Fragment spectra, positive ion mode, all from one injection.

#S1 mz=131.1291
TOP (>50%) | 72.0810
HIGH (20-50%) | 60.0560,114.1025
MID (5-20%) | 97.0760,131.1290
Agmatine, N=C(N)NCCCCN; C5H14N4, [M+H]+. No standard was run. Class: Organonitrogen compounds. Eluted at 0.3 min.
Fragment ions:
  72.0810 C4H10N+ from *CCCCN
  114.1025 C5H12N3+ (NH3 lost)
  131.1290 precursor
Candidates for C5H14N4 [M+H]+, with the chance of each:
  Agmatine, N=C(N)NCCCCN (0.95)
  not listed (0.05)

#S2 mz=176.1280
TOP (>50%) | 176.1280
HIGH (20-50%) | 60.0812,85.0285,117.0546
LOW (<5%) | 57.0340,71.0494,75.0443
The ion is C8H18NO3+. Eluted at 0.3 min.
Fragment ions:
  57.0340 C3H5O+
  60.0812 C3H10N+
  71.0494 C4H7O+
  75.0443 C3H7O2+
  85.0285 C4H5O2+ (C4H13NO lost)
  117.0546 C5H9O3+ (C3H9N lost)
  176.1280 precursor

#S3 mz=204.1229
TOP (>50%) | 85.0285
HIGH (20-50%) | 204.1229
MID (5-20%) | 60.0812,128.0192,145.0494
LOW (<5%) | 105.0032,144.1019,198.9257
The ion is C9H18NO4+. Class: Carboxylic acids and derivatives. Eluted at 0.4 min.
Fragment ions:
  60.0812 C3H10N+
  85.0285 C4H5O2+
  145.0494 C6H9O4+ (C3H9N lost)
  204.1229 precursor

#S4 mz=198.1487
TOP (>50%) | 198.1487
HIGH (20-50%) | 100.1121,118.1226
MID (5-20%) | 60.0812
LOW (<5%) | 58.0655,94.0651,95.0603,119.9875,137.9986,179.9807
The ion is C11H20NO2+. Eluted at 0.4 min.
Fragment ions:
  58.0655 C3H8N+
  60.0812 C3H10N+
  94.0651 C6H8N+
  100.1121 C6H14N+ (C5H6O2 lost)
  118.1226 C6H16NO+ (C5H4O lost)
  198.1487 precursor

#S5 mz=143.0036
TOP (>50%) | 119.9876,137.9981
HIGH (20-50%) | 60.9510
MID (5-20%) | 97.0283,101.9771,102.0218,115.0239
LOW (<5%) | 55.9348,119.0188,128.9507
Unknown. Eluted at 0.5 min.

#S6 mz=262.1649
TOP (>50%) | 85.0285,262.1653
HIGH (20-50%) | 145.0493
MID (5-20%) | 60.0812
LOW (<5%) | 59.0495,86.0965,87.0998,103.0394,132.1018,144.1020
Level 3: CAR 5:0;O | C12H23NO5 | [M+H]+. Eluted at 0.5 min.
Fragment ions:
  60.0812 C3H10N+
  85.0285 C4H5O2+
  145.0493 C6H9O4+
  262.1653 precursor

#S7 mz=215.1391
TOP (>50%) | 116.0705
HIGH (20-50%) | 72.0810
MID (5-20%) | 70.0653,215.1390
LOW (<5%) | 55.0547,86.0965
[M+H]+ of Valylproline (C10H18N2O3); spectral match. CC(C)C(N)C(=O)N1CCCC1C(=O)O. Compound class: Carboxylic acids and derivatives. Eluted at 0.5 min.
Fragment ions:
  55.0547 C4H7+
  70.0653 C4H8N+ pyrrolinium (proline/pyrrolidine immonium)
  72.0810 C4H10N+ valine immonium
  86.0965 C5H12N+
  116.0705 C5H10NO2+ from *N1CCCC1C(=O)O
  215.1390 precursor

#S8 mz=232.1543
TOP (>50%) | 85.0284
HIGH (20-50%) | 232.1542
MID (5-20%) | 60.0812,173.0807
The ion is C11H22NO4+. Class: Fatty Acyls. Eluted at 0.5 min.
Fragment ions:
  60.0812 C3H10N+
  85.0284 C4H5O2+
  173.0807 C8H13O4+ (C3H9N lost)
  232.1542 precursor

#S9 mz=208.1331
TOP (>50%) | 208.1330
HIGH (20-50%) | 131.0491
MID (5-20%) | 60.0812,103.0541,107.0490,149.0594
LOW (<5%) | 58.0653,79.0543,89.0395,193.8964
The ion is C12H18NO2+. Eluted at 0.6 min.
Fragment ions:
  58.0653 C3H8N+
  60.0812 C3H10N+
  79.0543 C6H7+
  103.0541 C8H7+
  107.0490 C7H7O+
  131.0491 C9H7O+ (C3H11NO lost)
  149.0594 C9H9O2+ (C3H9N lost)
  208.1330 precursor

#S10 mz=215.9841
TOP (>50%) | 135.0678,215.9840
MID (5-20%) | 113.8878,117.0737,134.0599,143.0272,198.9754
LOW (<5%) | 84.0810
No confident match or formula. Eluted at 0.6 min.

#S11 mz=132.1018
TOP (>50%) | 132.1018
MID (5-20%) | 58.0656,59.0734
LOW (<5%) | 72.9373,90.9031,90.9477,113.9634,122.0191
The ion is C6H14NO2+. Eluted at 0.7 min.
Fragment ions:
  58.0656 C3H8N+ (C3H6O2 lost)
  132.1018 precursor
Candidates, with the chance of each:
  Alanine betaine, CC(C(=O)[O-])[N+](C)(C)C as [M+H]+ (0.38)
  Beta-alanine betaine, C[N+](C)(C)CCC(=O)[O-] as [M+H]+ (0.05)
  (3-hydroxy-2-oxopropyl)-trimethylazanium, C[N+](C)(C)CC(=O)CO as [M]+ (0.05)
  (1-hydroxy-2-oxopropyl)-trimethylazanium, CC(=O)C(O)[N+](C)(C)C as [M]+ (0.04)
  not listed (0.48)

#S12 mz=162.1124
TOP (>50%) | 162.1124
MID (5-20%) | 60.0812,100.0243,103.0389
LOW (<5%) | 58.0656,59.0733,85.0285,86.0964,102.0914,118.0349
The ion is C7H16NO3+. Eluted at 0.7 min.
Fragment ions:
  58.0656 C3H8N+
  60.0812 C3H10N+
  85.0285 C4H5O2+ (C3H11NO lost)
  86.0964 C5H12N+ (C2H4O3 lost)
  102.0914 C5H12NO+ (C2H4O2 lost)
  103.0389 C4H7O3+ (C3H9N lost)
  162.1124 precursor

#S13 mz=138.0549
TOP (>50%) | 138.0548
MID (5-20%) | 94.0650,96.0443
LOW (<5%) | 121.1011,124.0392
The ion is C7H8NO2+. Eluted at 0.7 min.
Fragment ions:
  94.0650 C6H8N+ (CO2 lost)
  96.0443 C5H6NO+ (C2H2O lost)
  124.0392 C6H6NO2+ (CH2 lost)
  138.0548 precursor

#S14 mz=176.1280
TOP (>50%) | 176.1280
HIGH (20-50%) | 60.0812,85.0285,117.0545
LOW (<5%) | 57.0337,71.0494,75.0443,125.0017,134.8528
The ion is C8H18NO3+. Eluted at 0.7 min.
Fragment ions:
  60.0812 C3H10N+
  71.0494 C4H7O+
  75.0443 C3H7O2+
  85.0285 C4H5O2+ (C4H13NO lost)
  117.0545 C5H9O3+ (C3H9N lost)
  176.1280 precursor

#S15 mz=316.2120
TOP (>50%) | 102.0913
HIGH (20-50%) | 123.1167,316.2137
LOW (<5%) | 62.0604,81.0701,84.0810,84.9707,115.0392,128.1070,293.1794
Ion C16H30NO5+, likely [M+H]+ of C16H29NO5; structure open. Eluted at 2.0 min.
Fragment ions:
  102.0913 C5H12NO+
  115.0392 C5H7O3+
  123.1167 C9H15+
  316.2137 precursor
Candidates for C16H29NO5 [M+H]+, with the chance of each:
  COC(=O)CCC(=O)OCCN1C(C)(C)CC(O)CC1(C)C (0.11)
  CC1(C)CC(OC(=O)CCCC(=O)O)CC(C)(C)N1CCO (in silico) (0.03)
  COC(=O)CCC(=O)OC1CC(C)(C)N(CCO)C(C)(C)C1 (in silico) (0.03)
  not listed (0.83)

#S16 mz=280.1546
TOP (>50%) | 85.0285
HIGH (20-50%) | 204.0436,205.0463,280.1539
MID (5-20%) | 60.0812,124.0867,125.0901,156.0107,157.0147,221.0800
The ion is C15H22NO4+. Eluted at 2.3 min.
Fragment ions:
  60.0812 C3H10N+
  85.0285 C4H5O2+
  221.0800 C12H13O4+ (C3H9N lost)
  280.1539 precursor

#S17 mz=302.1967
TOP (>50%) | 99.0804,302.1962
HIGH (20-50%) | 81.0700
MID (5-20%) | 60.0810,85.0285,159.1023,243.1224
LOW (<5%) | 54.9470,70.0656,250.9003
The ion is C15H28NO5+. Eluted at 2.5 min.
Fragment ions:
  60.0810 C3H10N+
  81.0700 C6H9+
  85.0285 C4H5O2+
  99.0804 C6H11O+
  159.1023 C8H15O3+
  243.1224 C12H19O5+ (C3H9N lost)
  302.1962 precursor

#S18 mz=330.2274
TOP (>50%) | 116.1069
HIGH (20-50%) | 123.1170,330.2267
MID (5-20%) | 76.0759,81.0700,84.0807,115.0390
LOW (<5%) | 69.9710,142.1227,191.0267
Ion C17H32NO5+, likely [M+H]+ of C17H31NO5; structure open. Eluted at 2.6 min.
Fragment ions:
  76.0759 C3H10NO+
  81.0700 C6H9+
  84.0807 C5H10N+
  115.0390 C5H7O3+
  116.1069 C6H14NO+
  123.1170 C9H15+
  330.2267 precursor
Candidates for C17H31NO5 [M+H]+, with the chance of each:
  COCCN1C(C)(C)CC(OC(=O)CCCC(=O)O)CC1(C)C (in silico) (0.09)
  COCCN1C(C)(C)CC(OC(=O)CCC(=O)OC)CC1(C)C (in silico) (0.06)
  not listed (0.85)

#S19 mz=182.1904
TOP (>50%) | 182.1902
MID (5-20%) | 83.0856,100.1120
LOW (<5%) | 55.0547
The ion is C12H24N+. Eluted at 2.9 min.
Fragment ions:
  55.0547 C4H7+
  83.0856 C6H11+ (C6H13N lost)
  100.1120 C6H14N+ (C6H10 lost)
  182.1902 precursor

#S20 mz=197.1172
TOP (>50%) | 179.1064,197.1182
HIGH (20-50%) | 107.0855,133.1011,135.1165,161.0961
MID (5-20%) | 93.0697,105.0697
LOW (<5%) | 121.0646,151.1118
Loliolide, C11H16O3, [M+H]+, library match (level 2). SMILES CC1(C)CC(O)CC2(C)OC(=O)C=C12. Class: Benzofurans. Eluted at 3.0 min.
Fragment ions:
  93.0697 C7H9+
  105.0697 C8H9+ (C3H8O3 lost)
  107.0855 C8H11+ (C3H6O3 lost)
  121.0646 C8H9O+ (C3H8O2 lost)
  133.1011 C10H13+ (CH2O2 + H2O lost)
  135.1165 C10H15+ (CH2O3 lost)
  151.1118 C10H15O+ (CH2O2 lost)
  161.0961 C11H13O+ (2 H2O lost)
  179.1064 C11H15O2+ (H2O lost)
  197.1182 precursor

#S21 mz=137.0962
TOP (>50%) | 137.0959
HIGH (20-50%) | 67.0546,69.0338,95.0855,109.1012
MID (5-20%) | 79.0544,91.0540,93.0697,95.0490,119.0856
The ion is C9H13O+. Eluted at 3.0 min.
Fragment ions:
  67.0546 C5H7+ (C4H6O lost)
  69.0338 C4H5O+ (C5H8 lost)
  79.0544 C6H7+ (C3H6O lost)
  91.0540 C7H7+ (C2H6O lost)
  93.0697 C7H9+ (C2H4O lost)
  95.0490 C6H7O+ (C3H6 lost)
  95.0855 C7H11+ (C2H2O lost)
  109.1012 C8H13+ (CO lost)
  119.0856 C9H11+ (H2O lost)
  137.0959 precursor

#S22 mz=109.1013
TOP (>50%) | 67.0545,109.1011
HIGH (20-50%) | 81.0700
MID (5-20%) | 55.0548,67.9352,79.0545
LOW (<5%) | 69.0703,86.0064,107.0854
The ion is C8H13+. Eluted at 3.0 min.
Fragment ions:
  55.0548 C4H7+ (C4H6 lost)
  67.0545 C5H7+ (C3H6 lost)
  69.0703 C5H9+ (C3H4 lost)
  79.0545 C6H7+ (C2H6 lost)
  81.0700 C6H9+ (C2H4 lost)
  109.1011 precursor

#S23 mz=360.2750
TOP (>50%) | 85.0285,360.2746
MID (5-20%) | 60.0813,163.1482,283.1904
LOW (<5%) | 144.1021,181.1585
Fragments are those of a acylcarnitine. Mass fits CAR 12:0;O, C19H37NO5, as [M+H]+. Eluted at 3.9 min.
Fragment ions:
  60.0813 C3H10N+
  85.0285 C4H5O2+
  163.1482 C12H19+
  181.1585 C12H21O+
  283.1904 C16H27O4+ (C3H11NO lost)
  360.2746 precursor

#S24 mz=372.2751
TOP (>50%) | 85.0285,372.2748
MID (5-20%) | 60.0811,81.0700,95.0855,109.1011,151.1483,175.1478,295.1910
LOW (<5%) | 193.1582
[M+H]+ of CAR 13:1;O, C20H37NO5 (rule-based lipid annotation). Eluted at 3.9 min.
Fragment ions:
  60.0811 C3H10N+
  81.0700 C6H9+
  85.0285 C4H5O2+
  95.0855 C7H11+
  109.1011 C8H13+
  151.1483 C11H19+
  175.1478 C13H19+
  193.1582 C13H21O+
  295.1910 C17H27O4+ (C3H11NO lost)
  372.2748 precursor

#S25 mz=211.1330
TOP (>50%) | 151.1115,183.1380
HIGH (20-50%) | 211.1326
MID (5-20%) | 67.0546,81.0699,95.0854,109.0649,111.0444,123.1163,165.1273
The ion is C12H19O3+. Eluted at 3.9 min.
Fragment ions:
  67.0546 C5H7+
  81.0699 C6H9+
  95.0854 C7H11+
  109.0649 C7H9O+
  111.0444 C6H7O2+
  123.1163 C9H15+ (C3H4O3 lost)
  151.1115 C10H15O+ (C2H4O2 lost)
  165.1273 C11H17O+ (CH2O2 lost)
  183.1380 C11H19O2+ (CO lost)
  211.1326 precursor

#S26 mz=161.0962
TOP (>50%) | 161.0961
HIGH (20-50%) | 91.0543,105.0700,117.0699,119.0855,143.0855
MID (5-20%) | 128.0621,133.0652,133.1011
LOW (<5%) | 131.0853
The ion is C11H13O+. Eluted at 4.0 min.
Fragment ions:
  91.0543 C7H7+ (C4H6O lost)
  105.0700 C8H9+ (C3H4O lost)
  117.0699 C9H9+ (C2H4O lost)
  119.0855 C9H11+ (C2H2O lost)
  128.0621 C10H8+•
  131.0853 C10H11+ (CH2O lost)
  133.0652 C9H9O+ (C2H4 lost)
  133.1011 C10H13+ (CO lost)
  143.0855 C11H11+ (H2O lost)
  161.0961 precursor

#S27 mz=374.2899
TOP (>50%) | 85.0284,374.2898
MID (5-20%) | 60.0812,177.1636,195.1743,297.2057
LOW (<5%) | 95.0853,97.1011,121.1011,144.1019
CAR 13:0;O, C20H39NO5, [M+H]+; acylcarnitine by its class-specific fragments. Eluted at 4.1 min.
Fragment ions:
  60.0812 C3H10N+
  85.0284 C4H5O2+
  97.1011 C7H13+
  177.1636 C13H21+
  195.1743 C13H23O+
  297.2057 C17H29O4+ (C3H11NO lost)
  374.2898 precursor

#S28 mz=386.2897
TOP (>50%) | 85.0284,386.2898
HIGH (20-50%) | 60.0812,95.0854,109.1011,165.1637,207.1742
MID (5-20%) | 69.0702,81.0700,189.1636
CAR 14:1;O, C21H39NO5, [M+H]+; acylcarnitine by its class-specific fragments. Eluted at 4.1 min.
Fragment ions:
  60.0812 C3H10N+
  69.0702 C5H9+
  81.0700 C6H9+
  85.0284 C4H5O2+
  95.0854 C7H11+
  109.1011 C8H13+
  165.1637 C12H21+
  189.1636 C14H21+
  207.1742 C14H23O+
  386.2898 precursor

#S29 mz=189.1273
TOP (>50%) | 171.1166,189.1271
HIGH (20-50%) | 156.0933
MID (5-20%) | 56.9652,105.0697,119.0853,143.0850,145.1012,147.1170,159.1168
The ion is C13H17O+. Eluted at 4.2 min.
Fragment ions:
  105.0697 C8H9+ (C5H8O lost)
  119.0853 C9H11+ (C4H6O lost)
  143.0850 C11H11+ (C2H6O lost)
  145.1012 C11H13+ (C2H4O lost)
  147.1170 C11H15+ (C2H2O lost)
  156.0933 C12H12+•
  159.1168 C12H15+ (CH2O lost)
  171.1166 C13H15+ (H2O lost)
  189.1271 precursor

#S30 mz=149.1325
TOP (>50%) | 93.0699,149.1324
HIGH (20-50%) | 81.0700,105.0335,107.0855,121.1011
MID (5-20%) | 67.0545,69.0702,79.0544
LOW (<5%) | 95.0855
The ion is C11H17+. Eluted at 4.3 min.
Fragment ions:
  67.0545 C5H7+ (C6H10 lost)
  69.0702 C5H9+ (C6H8 lost)
  79.0544 C6H7+ (C5H10 lost)
  81.0700 C6H9+ (C5H8 lost)
  93.0699 C7H9+ (C4H8 lost)
  95.0855 C7H11+ (C4H6 lost)
  107.0855 C8H11+ (C3H6 lost)
  121.1011 C9H13+ (C2H4 lost)
  149.1324 precursor

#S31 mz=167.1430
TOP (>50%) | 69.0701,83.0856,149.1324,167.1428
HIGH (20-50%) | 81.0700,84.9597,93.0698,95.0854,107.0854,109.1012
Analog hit: 12-Hydroxy lauric acid | O=C(O)CCCCCCCCCCCO | [M+H-2H2O]+ | delta -14.0157 | -CH2. That gives C11H19O+. Treat the relationship as a lead only. Eluted at 4.3 min.
Fragment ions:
  69.0701 C5H9+ (C6H10O lost)
  81.0700 C6H9+ (C5H10O lost)
  83.0856 C6H11+ (C5H8O lost)
  93.0698 C7H9+ (C4H10O lost)
  95.0854 C7H11+ (C4H8O lost)
  107.0854 C8H11+ (C3H8O lost)
  109.1012 C8H13+ (C3H6O lost)
  149.1324 C11H17+ (H2O lost)
  167.1428 precursor

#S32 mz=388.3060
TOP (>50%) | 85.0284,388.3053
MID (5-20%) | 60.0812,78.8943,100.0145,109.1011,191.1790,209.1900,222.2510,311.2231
Fragments are those of a acylcarnitine. Mass fits CAR 14:0;O, C21H41NO5, as [M+H]+. Eluted at 4.3 min.
Fragment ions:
  60.0812 C3H10N+
  85.0284 C4H5O2+
  109.1011 C8H13+
  191.1790 C14H23+
  209.1900 C14H25O+
  388.3053 precursor

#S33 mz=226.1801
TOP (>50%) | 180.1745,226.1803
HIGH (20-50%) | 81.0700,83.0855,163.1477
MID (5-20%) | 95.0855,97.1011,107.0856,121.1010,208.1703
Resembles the [M+H-H2O]+ spectrum of FA 13:1;O2 (m/z 227.1642); the precursor differs by +HN -O. That gives C13H24NO2+. The scaffold is a hypothesis. Eluted at 4.4 min.
Fragment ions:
  81.0700 C6H9+
  83.0855 C6H11+
  95.0855 C7H11+
  97.1011 C7H13+
  107.0856 C8H11+
  121.1010 C9H13+
  163.1477 C12H19+ (CH5NO2 lost)
  180.1745 C12H22N+ (CH2O2 lost)
  226.1803 precursor

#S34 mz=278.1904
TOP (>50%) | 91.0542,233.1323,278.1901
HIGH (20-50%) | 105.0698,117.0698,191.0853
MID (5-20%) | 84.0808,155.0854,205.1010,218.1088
Level 2: Amitriptyline | C20H23N | [M+H]+ | CN(C)CCC=C1c2ccccc2CCc2ccccc21 No standard was run, so an isomer is possible. Eluted at 4.4 min.
Fragment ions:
  84.0808 C5H10N+
  91.0542 C7H7+ benzyl/tropylium
  105.0698 C8H9+
  117.0698 C9H9+
  155.0854 C12H11+
  191.0853 C15H11+ (C5H13N lost)
  205.1010 C16H13+ from *C=C1c2ccccc2CCc2ccccc21
  218.1088 C17H14+•
  233.1323 C18H17+ (C2H7N lost)
  278.1901 precursor

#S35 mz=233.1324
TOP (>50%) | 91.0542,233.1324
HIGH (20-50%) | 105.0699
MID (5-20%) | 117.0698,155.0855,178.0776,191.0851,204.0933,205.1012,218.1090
The ion is C18H17+. Eluted at 4.4 min.
Fragment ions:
  91.0542 C7H7+
  105.0699 C8H9+
  117.0698 C9H9+
  155.0855 C12H11+ (C6H6 lost)
  191.0851 C15H11+ (C3H6 lost)
  204.0933 C16H12+•
  205.1012 C16H13+ (C2H4 lost)
  218.1090 C17H14+•
  233.1324 precursor

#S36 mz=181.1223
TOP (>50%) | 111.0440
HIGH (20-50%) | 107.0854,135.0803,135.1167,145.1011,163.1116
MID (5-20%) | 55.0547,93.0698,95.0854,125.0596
Ion C11H17O2+, likely [M+H]+ of C11H16O2; structure open. Eluted at 4.6 min.
Fragment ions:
  55.0547 C4H7+
  93.0698 C7H9+ (C4H8O2 lost)
  95.0854 C7H11+ (C4H6O2 lost)
  107.0854 C8H11+ (C3H6O2 lost)
  111.0440 C6H7O2+ (C5H10 lost)
  125.0596 C7H9O2+ (C4H8 lost)
  135.0803 C9H11O+ (C2H6O lost)
  135.1167 C10H15+ (CH2O2 lost)
  145.1011 C11H13+ (2 H2O lost)
  163.1116 C11H15O+ (H2O lost)

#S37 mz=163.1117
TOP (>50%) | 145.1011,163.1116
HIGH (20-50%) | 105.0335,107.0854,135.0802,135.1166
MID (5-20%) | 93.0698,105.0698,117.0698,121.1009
The ion is C11H15O+. Eluted at 4.6 min.
Fragment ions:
  93.0698 C7H9+ (C4H6O lost)
  105.0335 C7H5O+ (C4H10 lost)
  105.0698 C8H9+ (C3H6O lost)
  107.0854 C8H11+ (C3H4O lost)
  117.0698 C9H9+ (C2H6O lost)
  121.1009 C9H13+ (C2H2O lost)
  135.0802 C9H11O+ (C2H4 lost)
  135.1166 C10H15+ (CO lost)
  145.1011 C11H13+ (H2O lost)
  163.1116 precursor

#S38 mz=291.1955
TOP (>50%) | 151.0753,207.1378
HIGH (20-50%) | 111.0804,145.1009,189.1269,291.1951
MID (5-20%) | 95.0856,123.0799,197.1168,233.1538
The ion is C18H27O3+. Eluted at 4.7 min.
Fragment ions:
  95.0856 C7H11+
  111.0804 C7H11O+
  123.0799 C8H11O+
  145.1009 C11H13+
  151.0753 C9H11O2+
  189.1269 C13H17O+
  197.1168 C11H17O3+ (C7H10 lost)
  207.1378 C13H19O2+ (C5H8O lost)
  233.1538 C15H21O2+ (C3H6O lost)
  291.1951 precursor

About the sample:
Source given for the study: environmental samples
Acquired on: Q Exactive
Method: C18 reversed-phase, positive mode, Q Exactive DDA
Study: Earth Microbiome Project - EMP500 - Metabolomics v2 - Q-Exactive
